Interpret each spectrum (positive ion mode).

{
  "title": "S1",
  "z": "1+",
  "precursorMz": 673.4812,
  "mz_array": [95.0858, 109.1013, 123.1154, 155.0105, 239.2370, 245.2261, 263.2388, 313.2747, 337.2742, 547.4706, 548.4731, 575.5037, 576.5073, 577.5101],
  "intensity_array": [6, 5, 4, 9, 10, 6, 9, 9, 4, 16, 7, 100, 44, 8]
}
Ion C37H70O8P+, likely [M+H]+ of C37H69O8P; structure open. Class: Glycerophospholipids. Eluted at 10.2 min.
Fragment ions: m/z 95.0858 C7H11+; m/z 109.1013 C8H13+; m/z 155.0105 C3H8O5P+; m/z 239.2370 C16H31O+; m/z 245.2261 C18H29+; m/z 313.2747 C19H37O3+; m/z 337.2742 C21H37O3+; m/z 547.4706 C35H63O4+; m/z 575.5037 C37H67O4+ (loss of H3PO4)

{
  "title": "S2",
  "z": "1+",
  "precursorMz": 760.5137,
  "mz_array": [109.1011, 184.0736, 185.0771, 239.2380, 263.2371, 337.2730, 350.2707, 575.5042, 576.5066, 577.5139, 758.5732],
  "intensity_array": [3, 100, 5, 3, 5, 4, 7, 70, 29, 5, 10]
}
Fragments are those of a phosphatidylserine. Mass fits PS 34:2, C40H74NO10P, as [M+H]+. Eluted at 9.6 min.
Fragment ions: m/z 263.2371 C18H31O+; m/z 337.2730 C21H37O3+; m/z 575.5042 C37H67O4+

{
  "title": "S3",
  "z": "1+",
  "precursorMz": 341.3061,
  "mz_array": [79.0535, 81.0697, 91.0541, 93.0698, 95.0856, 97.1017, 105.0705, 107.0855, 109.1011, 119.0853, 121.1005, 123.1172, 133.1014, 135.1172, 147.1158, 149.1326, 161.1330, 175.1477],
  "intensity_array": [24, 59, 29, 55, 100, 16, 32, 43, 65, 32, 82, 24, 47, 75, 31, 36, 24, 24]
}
Ion formula C21H41O3+; adduct and structure open. Eluted at 7.9 min.
Fragment ions: m/z 79.0535 C6H7+; m/z 81.0697 C6H9+; m/z 91.0541 C7H7+; m/z 93.0698 C7H9+; m/z 95.0856 C7H11+; m/z 97.1017 C7H13+; m/z 105.0705 C8H9+; m/z 107.0855 C8H11+; m/z 109.1011 C8H13+; m/z 119.0853 C9H11+; m/z 121.1005 C9H13+; m/z 123.1172 C9H15+; m/z 133.1014 C10H13+; m/z 135.1172 C10H15+; m/z 149.1326 C11H17+; m/z 161.1330 C12H17+; m/z 175.1477 C13H19+

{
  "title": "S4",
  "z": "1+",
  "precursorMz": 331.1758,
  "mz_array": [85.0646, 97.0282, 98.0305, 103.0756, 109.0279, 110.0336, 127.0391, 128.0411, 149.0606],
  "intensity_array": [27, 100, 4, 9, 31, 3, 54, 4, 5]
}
Ion formula C16H27O7+; adduct and structure open. Eluted at 8.5 min.
Fragment ions: m/z 85.0646 C5H9O+; m/z 97.0282 C5H5O2+; m/z 103.0756 C5H11O2+; m/z 109.0279 C6H5O2+; m/z 127.0391 C6H7O3+; m/z 149.0606 C9H9O2+

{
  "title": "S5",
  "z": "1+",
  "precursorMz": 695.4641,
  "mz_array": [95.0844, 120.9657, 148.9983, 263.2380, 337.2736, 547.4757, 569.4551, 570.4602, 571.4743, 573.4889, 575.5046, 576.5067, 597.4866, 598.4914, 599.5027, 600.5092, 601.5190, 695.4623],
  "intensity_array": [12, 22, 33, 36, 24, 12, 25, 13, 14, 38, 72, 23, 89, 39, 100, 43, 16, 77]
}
Ion C37H69NaO8P+, likely [M+Na]+ of C37H69O8P; structure open. Class: Glycerophospholipids. Eluted at 10.2 min.
Fragment ions: m/z 148.9983 C2H7NaO4P+; m/z 263.2380 C18H31O+; m/z 337.2736 C21H37O3+; m/z 570.4602 C35H63NaO4+•; m/z 597.4866 C37H66NaO4+ (loss of H3PO4); m/z 599.5027 C37H68NaO4+ (loss of HO4P); m/z 695.4623 precursor

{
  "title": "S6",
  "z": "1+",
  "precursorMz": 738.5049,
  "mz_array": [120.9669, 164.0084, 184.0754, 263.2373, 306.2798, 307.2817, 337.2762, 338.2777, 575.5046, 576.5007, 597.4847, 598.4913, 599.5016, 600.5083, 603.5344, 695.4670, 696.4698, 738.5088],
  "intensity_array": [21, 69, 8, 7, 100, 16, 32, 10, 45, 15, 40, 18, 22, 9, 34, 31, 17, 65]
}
Ion formula C39H74NNaO8P+; adduct and structure open. Class: Glycerophospholipids. Eluted at 9.3 min.
Fragment ions: m/z 164.0084 C2H8NNaO4P+; m/z 184.0754 C12H10NO+; m/z 263.2373 C18H31O+; m/z 306.2798 C20H36NO+; m/z 337.2762 C24H35N+•; m/z 575.5046 C37H67O4+; m/z 597.4847 C37H66NaO4+; m/z 598.4913 C33H70NNaO4P+; m/z 599.5016 C37H68NaO4+; m/z 738.5088 precursor

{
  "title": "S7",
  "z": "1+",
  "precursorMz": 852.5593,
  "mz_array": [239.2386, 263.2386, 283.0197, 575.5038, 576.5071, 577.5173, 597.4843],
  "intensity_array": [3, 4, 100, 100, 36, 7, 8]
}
Fragments are those of a phosphatidylinositol. Mass fits PI 34:2, C43H79O13P, as [M+NH4]+. Eluted at 10.0 min.
Fragment ions: m/z 575.5038 C37H67O4+; m/z 577.5173 C37H69O4+; m/z 597.4843 C32H70O7P+

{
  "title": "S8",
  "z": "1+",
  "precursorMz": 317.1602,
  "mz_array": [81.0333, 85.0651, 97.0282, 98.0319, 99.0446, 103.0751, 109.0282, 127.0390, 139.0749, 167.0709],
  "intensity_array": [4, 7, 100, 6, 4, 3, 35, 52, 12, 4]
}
Ion formula probably C15H25O7+. Eluted at 8.3 min.
Fragment ions: m/z 81.0333 C5H5O+; m/z 85.0651 C5H9O+; m/z 97.0282 C5H5O2+; m/z 109.0282 C6H5O2+; m/z 127.0390 C6H7O3+; m/z 139.0749 C8H11O2+

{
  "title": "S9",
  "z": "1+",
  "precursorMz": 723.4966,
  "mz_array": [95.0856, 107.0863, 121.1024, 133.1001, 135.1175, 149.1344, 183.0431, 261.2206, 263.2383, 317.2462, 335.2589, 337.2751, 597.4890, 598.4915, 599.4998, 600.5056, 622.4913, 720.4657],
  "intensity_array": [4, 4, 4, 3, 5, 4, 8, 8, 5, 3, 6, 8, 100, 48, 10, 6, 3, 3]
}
Ion C41H72O8P+, likely [M+H]+ of C41H71O8P; structure open. Eluted at 9.8 min.
Fragment ions: m/z 95.0856 C7H11+; m/z 135.1175 C10H15+; m/z 183.0431 C12H7O2+; m/z 261.2206 C18H29O+; m/z 335.2589 C21H35O3+; m/z 337.2751 C21H37O3+; m/z 597.4890 C39H65O4+
Possible structures for C41H71O8P [M+H]+ (probability): CCC=CCC=CCC=CCCCCCCCC(=O)OC(COC(=O)CCCCCCCC=CCC=CCCCCC)COP(=O)(O)OCC 30%; something else 70%

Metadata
Source given for the study: food metagenome
Acquired on: maXis
Material: Tomatoes_green_raw
Extract: ethanol-water (19:1)
Food category: food_source_plant
Setting: solid material, frozen
Method: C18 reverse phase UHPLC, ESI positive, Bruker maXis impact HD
Dataset: GFOP - Food - Beverage - Data set 1
Accession: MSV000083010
